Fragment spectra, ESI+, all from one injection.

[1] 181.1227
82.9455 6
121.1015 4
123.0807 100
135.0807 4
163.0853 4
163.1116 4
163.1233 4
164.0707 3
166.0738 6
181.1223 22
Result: C11H17O2+; most likely C11H16O2 as [M+H]+. No structure assigned. RT = 41 s.
Structure candidates for C11H16O2 [M+H]+, most likely first: 3,4,4-trimethyl-5-(2-oxopropyl)cyclopent-2-en-1-one, CC(=O)CC1C(=O)C=C(C)C1(C)C, p=7%; 3-methyl-2-(3-oxobutyl)cyclohex-2-en-1-one, CC(=O)CCC1=C(C)CCCC1=O, p=6%; something else, p=87%

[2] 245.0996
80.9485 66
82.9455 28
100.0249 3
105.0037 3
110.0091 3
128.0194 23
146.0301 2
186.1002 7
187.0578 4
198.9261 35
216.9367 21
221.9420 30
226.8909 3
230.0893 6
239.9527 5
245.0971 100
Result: Unassigned. RT = 49 s

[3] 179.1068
75.0447 3 C3H7O2+
83.0498 2 C5H7O+ loss of C6H8O
85.0290 4 C4H5O2+ loss of C7H10
87.0447 7 C4H7O2+ loss of C7H8
91.0549 2 C7H7+ loss of C4H8O2
93.0704 2 C7H9+ loss of C4H6O2
95.0497 1 C6H7O+ loss of C5H8O
95.0861 3 C7H11+ loss of C4H4O2
97.0290 2 C5H5O2+ loss of C6H10
99.0444 3 C5H7O2+ loss of C6H8
101.0600 1 C5H9O2+ loss of C6H6
105.0704 2 C8H9+ loss of C3H6O2
109.0653 1 C7H9O+ loss of C4H6O
109.1015 1 C8H13+ loss of C3H2O2
119.0860 3 C9H11+ loss of C2H4O2
121.0651 2 C8H9O+ loss of C3H6O
122.0727 5 C8H10O+•
129.0548 2
133.0651 1 C9H9O+ loss of C2H6O
133.1013 4
135.0804 2
136.0883 3 C9H12O+•
137.0595 1 C8H9O2+ loss of C3H6
137.0963 5 C9H13O+ loss of C2H2O
151.1123 1 C10H15O+ loss of CO
161.0598 1
161.0961 11 C11H13O+ loss of H2O
179.1060 100 precursor
Result: C11H15O2+; most likely C11H14O2 as [M+H]+. No structure assigned. RT = 56 s

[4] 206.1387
75.0447 15 C3H7O2+
83.0498 2 C5H7O+
84.0450 3 C4H6NO+
84.0813 4 C5H10N+
85.0290 2 C4H5O2+
86.0606 3 C4H8NO+
87.0446 6 C4H7O2+
88.0762 7 C4H10NO+
89.0238 3 C3H5O3+
97.0289 3 C5H5O2+
97.0653 2 C6H9O+
98.0605 14 C5H8NO+
99.0446 5 C5H7O2+
100.0762 2 C5H10NO+
111.0443 2 C6H7O2+ loss of C3H13NO2
112.0761 5 C6H10NO+ loss of C3H10O3
113.0600 4 C6H9O2+ loss of C3H11NO2
114.0553 7
116.0709 5 C5H10NO2+ loss of C4H10O2
118.0865 15 C5H12NO2+ loss of C4H8O2
132.1020 3 C6H14NO2+ loss of C3H6O2
142.0863 7 C7H12NO2+ loss of C2H8O2
147.0651 10 C6H11O4+ loss of C3H9N
156.0654 9
156.1018 3 C8H14NO2+ loss of CH6O2
174.0766 3
174.1126 19 C8H16NO3+ loss of CH4O
206.1390 100 precursor
Result: Composition C9H20NO4+; not identified further. RT = 57 s

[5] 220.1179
82.0657 10 C5H8N+
83.0497 42 C5H7O+
84.0450 25 C4H6NO+
85.0290 86 C4H5O2+
86.0606 16 C4H8NO+
88.0761 9 C4H10NO+
97.0655 5 C6H9O+
98.0606 6 C5H8NO+
98.0968 5 C6H12N+
99.0445 7 C5H7O2+
100.0761 7 C5H10NO+
110.0604 28 C6H8NO+
111.0444 95 C6H7O2+
112.0761 10 C6H10NO+
113.0599 5 C6H9O2+
114.0554 8 C5H8NO2+
114.0918 6 C6H12NO+
126.0551 27 C6H8NO2+ loss of C3H10O3
128.0707 100 C6H10NO2+ loss of C3H8O3
129.0548 30 C6H9O3+ loss of C3H9NO2
132.1018 10 C6H14NO2+ loss of C3H4O3
146.0812 30 C6H12NO3+ loss of C3H6O2
152.0704 15 C8H10NO2+ loss of CH8O3
156.1019 7 C8H14NO2+ loss of CH2O2 + H2O
170.0811 79 C8H12NO3+ loss of CH6O2
188.0918 58 C8H14NO4+ loss of CH4O
188.1275 15
202.1233 6
Result: C9H18NO5+; most likely C9H17NO5 as [M+H]+. No structure assigned. Class: Organooxygen compounds. RT = 58 s

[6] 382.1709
83.0499 3
84.0450 9 C4H6NO+
85.0289 4 C4H5O2+
96.0450 8 C5H6NO+
97.0290 5 C5H5O2+
98.0606 9 C5H8NO+
100.1124 4
109.0289 3
110.0602 4
111.0445 5 C6H7O2+
126.0553 41 C6H8NO2+
127.0395 4 C6H7O3+
138.0551 100 C7H8NO2+
144.0657 40 C6H10NO3+
168.0657 28 C8H10NO3+
186.0762 43 C8H12NO4+
190.1074 5 C8H16NO4+
204.0868 49 C8H14NO5+
332.1329 3
Result: C15H28NO10+; most likely C15H27NO10 as [M+H]+. No structure assigned. Class: Organooxygen compounds. RT = 61 s

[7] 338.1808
83.0497 7 C5H7O+
84.0451 11 C4H6NO+
84.0814 6 C5H10N+
86.0607 10 C4H8NO+
87.0446 12 C4H7O2+
88.0764 10 C4H10NO+
98.0605 28 C5H8NO+
99.0446 6 C5H7O2+
100.0762 7 C5H10NO+
100.1126 36 C6H14N+
101.0603 6 C5H9O2+
102.0554 8 C4H8NO2+
110.0606 7 C6H8NO+
111.0444 8 C6H7O2+
112.0760 8 C6H10NO+
116.0711 7 C5H10NO2+
118.0866 31 C5H12NO2+
121.0288 8 C7H5O2+
128.0708 9 C6H10NO2+
130.0866 27 C6H12NO2+
142.0862 17 C7H12NO2+
144.1021 12 C7H14NO2+
146.0811 18 C6H12NO3+
160.0971 100 C7H14NO3+
174.1132 12 C8H16NO3+
181.0500 6 C9H9O4+
288.1445 13 C13H22NO6+ loss of CH6O2
306.1548 63
Result: C14H28NO8+; most likely C14H27NO8 as [M+H]+. No structure assigned. Class: Organooxygen compounds. RT = 61 s

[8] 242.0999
84.0813 2 C5H10N+
87.0445 4 C4H7O2+
91.0548 2 C7H7+
105.0701 2 C8H9+
109.0649 2 C7H9O+
110.0604 2 C6H8NO+
111.0443 3 C6H7O2+
123.0808 2
133.1012 2
136.0756 2 C8H10NO+
150.0741 2
150.0907 1
152.0901 3
164.0900 4
164.1060 2 C8H15NNaO+ loss of CH2O4
175.0959 3
178.0863 2
182.1176 3
182.1542 2
197.1283 3
201.0735 31 C7H14NaO5+ loss of C2H3N
209.0877 3
210.0732 3
224.0906 4 C9H15NNaO4+ loss of H2O
224.1103 12
224.1291 3
224.1649 3
242.0995 100 precursor
Result: C9H17NNaO5+; most likely C9H17NO5 as [M+Na]+. No structure assigned. This ion alone may not settle the call. RT = 62 s

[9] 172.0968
83.0497 4 C5H7O+ loss of C3H7NO2
84.9602 4
85.0655 12 C5H9O+ loss of C3H5NO2
89.9405 7
95.0497 9 C6H7O+ loss of C2H7NO2
96.0449 66 C5H6NO+ loss of C3H8O2
98.0607 7 C5H8NO+ loss of C3H6O2
107.9509 11
110.0605 7 C6H8NO+ loss of C2H6O2
112.0762 8 C6H10NO+ loss of C2H4O2
112.1126 2
113.0601 59 C6H9O2+ loss of C2H5NO
121.0083 2
125.9613 11
126.0916 2
130.0863 4 C6H12NO2+ loss of C2H2O
130.9667 35
131.0703 4 C6H11O3+ loss of C2H3N
139.0184 2
148.9771 42
154.0862 25 C8H12NO2+ loss of H2O
172.0970 100 precursor
Result: Composition C8H14NO3+; not identified further. RT = 66 s

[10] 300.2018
87.0446 5 C4H7O2+
89.0603 100 C4H9O2+ (*CCOCCO)
133.0861 61
177.1123 19
195.1230 5 C8H19O5+ (*OCCOCCOCCOCCO)
239.1497 4
283.1752 52
Result: Hexaethylene glycol, OCCOCCOCCOCCOCCOCCO; C12H26O7, [M+NH4]+. No standard was run. RT = 79 s.
Structure candidates for C12H26O7 [M+NH4]+, most likely first: Hexaethylene glycol, OCCOCCOCCOCCOCCOCCO, p=94%; something else, p=6%

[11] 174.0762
82.0293 4
84.0450 6 C4H6NO+ loss of C3H6O3
85.0289 4 C4H5O2+ loss of C3H7NO2
86.0606 8 C4H8NO+ loss of C3H4O3
88.0764 6 C4H10NO+ loss of C3H2O3
96.0449 11 C5H6NO+ loss of C2H6O3
97.0289 6 C5H5O2+ loss of C2H7NO2
97.0655 4
98.0608 4 C5H8NO+ loss of C2H4O3
100.0398 43 C4H6NO2+ loss of C3H6O2
111.0443 3
114.0553 21 C5H8NO2+ loss of C2H4O2
115.0393 6 C5H7O3+ loss of C2H5NO
128.0708 36 C6H10NO2+ loss of CH2O2
130.9665 7
132.0657 100 C5H10NO3+ loss of C2H2O
142.0500 34 C6H8NO3+ loss of CH4O
148.9771 9
156.0655 13 C7H10NO3+ loss of H2O
174.0762 22 precursor
Result: C7H12NO4+; most likely C7H11NO4 as [M+H]+. No structure assigned. RT = 81 s

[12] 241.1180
83.0497 3
87.0445 8 C4H7O2+
89.0604 11 C4H9O2+
90.0636 6
93.0702 5 C7H9+
99.0444 5 C5H7O2+
107.0856 4 C8H11+
119.0858 4
121.1012 7
123.0807 17
133.0857 5
134.0895 5
136.0631 5
149.0709 19 C8H9N2O+ loss of C3H8O3
151.0865 23 C8H11N2O+ loss of C3H6O3
163.0867 42 C9H11N2O+ loss of C2H6O3
166.0738 6
176.0584 4
177.0912 4
181.0980 10 C9H13N2O2+ loss of C2H4O2
195.1217 4
196.1261 19
205.1217 5
208.0843 28 C10H12N2O3+•
211.1080 11 C10H15N2O3+ loss of CH2O
223.1080 100 C11H15N2O3+ loss of H2O
223.1321 4
241.1196 15 precursor
Result: C11H17N2O4+; most likely C11H16N2O4 as [M+H]+. No structure assigned. RT = 83 s

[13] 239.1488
89.0602 100 C4H9O2+
117.0550 3
123.0807 8
133.0860 45
151.0966 3
177.1125 4
195.1227 3
239.1452 11
Result: Composition C10H23O6+; not identified further. Possibly formed in the source. RT = 84 s

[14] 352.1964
83.0498 12 C5H7O+
84.0450 9 C4H6NO+
85.0291 13 C4H5O2+
87.0445 7 C4H7O2+
88.0762 33 C4H10NO+
98.0605 30 C5H8NO+
99.0445 8 C5H7O2+
100.0764 13 C5H10NO+
101.0605 11 C5H9O2+
111.0446 8 C6H7O2+
112.0763 18 C6H10NO+
114.0918 9 C6H12NO+
116.0709 12 C5H10NO2+
118.0868 27 C5H12NO2+
130.0862 8 C6H12NO2+
132.1021 26 C6H14NO2+
138.0551 7 C7H8NO2+
142.0866 21 C7H12NO2+
144.1024 7 C7H14NO2+
156.1024 13 C8H14NO2+
160.0968 49 C7H14NO3+
174.1125 100 C8H16NO3+
192.1233 19 C8H18NO4+
317.1153 6
320.1688 23
334.0926 7
334.1349 9
335.1227 8
Result: C15H30NO8+; most likely C15H29NO8 as [M+H]+. No structure assigned. RT = 84 s

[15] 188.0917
82.0293 3
82.0658 4
83.0498 12 C5H7O+
84.0450 44 C4H6NO+
85.0290 9 C4H5O2+
86.0606 17 C4H8NO+
87.0446 4
96.0449 14 C5H6NO+ loss of C3H8O3
97.0290 5 C5H5O2+ loss of C3H9NO2
98.0604 5 C5H8NO+ loss of C3H6O3
99.0446 5 C5H7O2+ loss of C3H7NO2
110.0604 9 C6H8NO+ loss of C2H6O3
111.0444 27 C6H7O2+ loss of C2H7NO2
111.0807 4 C7H11O+ loss of CH3NO3
114.0553 36 C5H8NO2+ loss of C3H6O2
125.0963 4
126.0553 16 C6H8NO2+ loss of C2H6O2
128.0708 100 C6H10NO2+ loss of C2H4O2
129.0547 12 C6H9O3+ loss of C2H5NO
138.0550 3
140.0703 4 C7H10NO2+ loss of CH4O2
146.0812 65 C6H12NO3+ loss of C2H2O
152.0701 4
156.0656 36 C7H10NO3+ loss of CH4O
170.0811 16 C8H12NO3+ loss of H2O
188.0919 30 precursor
Result: Composition C8H14NO4+; not identified further. RT = 86 s

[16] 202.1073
75.0447 47 C3H7O2+
83.0497 24 C5H7O+
84.0450 100 C4H6NO+
85.0290 16 C4H5O2+
86.0607 9 C4H8NO+
97.0652 10 C6H9O+
98.0605 34 C5H8NO+
99.0445 38 C5H7O2+
100.0762 8 C5H10NO+
110.0605 20 C6H8NO+ loss of C3H8O3
111.0444 31 C6H7O2+ loss of C3H9NO2
111.0557 12
113.0599 6 C6H9O2+ loss of C3H7NO2
124.0762 14 C7H10NO+ loss of C2H6O3
125.0601 23 C7H9O2+ loss of C2H7NO2
126.0552 32 C6H8NO2+ loss of C3H8O2
128.0709 23 C6H10NO2+ loss of C3H6O2
128.9506 12
140.0706 27 C7H10NO2+ loss of C2H6O2
142.0863 32 C7H12NO2+ loss of C2H4O2
143.0342 7 C6H7O4+ loss of C3H9N
143.0706 12 C7H11O3+ loss of C2H5NO
152.0703 10 C8H10NO2+ loss of CH6O2
166.0865 6 C9H12NO2+ loss of 2 H2O
167.1065 8
170.0811 11 C8H12NO3+ loss of CH4O
184.0971 16 C9H14NO3+ loss of H2O
202.1072 34 precursor
Result: Composition C9H16NO4+; not identified further. RT = 103 s

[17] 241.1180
87.0446 7 C4H7O2+
89.0604 15 C4H9O2+
90.0636 7
95.0860 4 C7H11+
99.0446 4
107.0857 6 C8H11+
109.0652 4
119.0859 4
121.1016 6
123.0807 18
133.0860 5
134.0895 5
135.0806 4
136.0635 5
149.0708 19 C8H9N2O+ loss of C3H8O3
151.0865 25 C8H11N2O+ loss of C3H6O3
163.0866 40 C9H11N2O+ loss of C2H6O3
166.0732 5
176.0580 5
177.0909 6
181.0978 10 C9H13N2O2+ loss of C2H4O2
195.1221 4
196.1261 17
205.1215 5
208.0842 25 C10H12N2O3+•
211.1080 10 C10H15N2O3+ loss of CH2O
223.1080 100 C11H15N2O3+ loss of H2O
223.1323 6
Result: C11H17N2O4+; most likely C11H16N2O4 as [M+H]+. No structure assigned. RT = 104 s

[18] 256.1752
89.0602 100 C4H9O2+ (*CCOCCO)
133.0860 71
151.0966 6 C6H15O4+ (*OCCOCCOCCO)
177.1122 9 C8H17O4+ (*CCOCCOCCOCCO)
195.1227 5 C8H19O5+ (*OCCOCCOCCOCCO)
239.1488 77
Result: pentaethylene glycol, OCCOCCOCCOCCOCCO; C10H22O6, [M+NH4]+. No standard was run. RT = 104 s.
Structure candidates for C10H22O6 [M+NH4]+, most likely first: pentaethylene glycol, OCCOCCOCCOCCOCCO, p=91%; something else, p=9%

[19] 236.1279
84.9604 4
91.0548 3 C7H7+
93.0701 2 C7H9+
95.0861 2 C7H11+
97.0289 2 C5H5O2+
97.0653 2 C6H9O+
109.1019 2 C8H13+
113.0601 3 C6H9O2+
120.0812 2 C8H10N+
121.0765 3
126.0554 2 C6H8NO2+
138.0549 2 C7H8NO2+ loss of C6H10O
141.0547 2 C7H9O3+ loss of C6H9N
155.1066 3 C9H15O2+ loss of C4H3NO
165.0913 2 C10H13O2+ loss of C3H5NO
172.1121 2 C12H14N+ loss of CH2O2 + H2O
174.1275 2 C12H16N+ loss of CH2O3
176.1072 3 C11H14NO+ loss of C2H4O2
183.1021 2 C10H15O3+ loss of C3H3N
190.0867 3 C11H12NO2+ loss of C2H6O
190.1219 4
200.1071 6 C13H14NO+ loss of 2 H2O
212.9465 3
218.0817 2
218.1177 15 C13H16NO2+ loss of H2O
218.1519 4
230.9578 3
236.1286 100 precursor
Result: Composition C13H18NO3+; not identified further. RT = 107 s

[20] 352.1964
83.0497 8 C5H7O+
85.0290 13 C4H5O2+
85.0655 9 C5H9O+
87.0448 9 C4H7O2+
88.0763 39 C4H10NO+
98.0603 19 C5H8NO+
99.0446 10 C5H7O2+
100.0763 14 C5H10NO+
102.0554 10 C4H8NO2+
110.0604 7 C6H8NO+
112.0762 20 C6H10NO+
114.0920 8 C6H12NO+
118.0866 18 C5H12NO2+
124.0757 6 C7H10NO+
129.0552 6 C6H9O3+
130.0868 8 C6H12NO2+
132.1022 22 C6H14NO2+
142.0866 16 C7H12NO2+
143.0705 9 C7H11O3+
144.1021 9 C7H14NO2+
156.1022 8 C8H14NO2+
160.0969 54 C7H14NO3+
174.1126 100 C8H16NO3+
192.1230 53 C8H18NO4+
320.1700 22
334.0963 6
334.1382 10
335.1204 14
Result: C15H30NO8+; most likely C15H29NO8 as [M+H]+. No structure assigned. RT = 111 s

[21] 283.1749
87.0446 3 C4H7O2+
89.0603 100 C4H9O2+
123.0805 3
133.0860 46
177.1126 8 C8H17O4+
265.1189 5
266.1011 4
283.1715 34
Result: C12H26O7, [M+H]+: Hexaethylene glycol or an isomer (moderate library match). OCCOCCOCCOCCOCCOCCO. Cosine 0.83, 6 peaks. RT = 120 s

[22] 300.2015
87.0447 5 C4H7O2+
89.0603 100 C4H9O2+ (*CCOCCO)
133.0860 62
177.1122 17
195.1230 4 C8H19O5+ (*OCCOCCOCCOCCO)
239.1493 3
283.1751 50
Result: Hexaethylene glycol, OCCOCCOCCOCCOCCOCCO; C12H26O7, [M+NH4]+. No standard was run. RT = 121 s.
Structure candidates for C12H26O7 [M+NH4]+, most likely first: Hexaethylene glycol, OCCOCCOCCOCCOCCOCCO, p=95%; something else, p=5%

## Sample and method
Source given for the study: environmental samples
Instrument: Q Exactive
Extract: PPL solid-phase extraction
Method: positive mode
Material: seawater dissolved organic matter
Dataset: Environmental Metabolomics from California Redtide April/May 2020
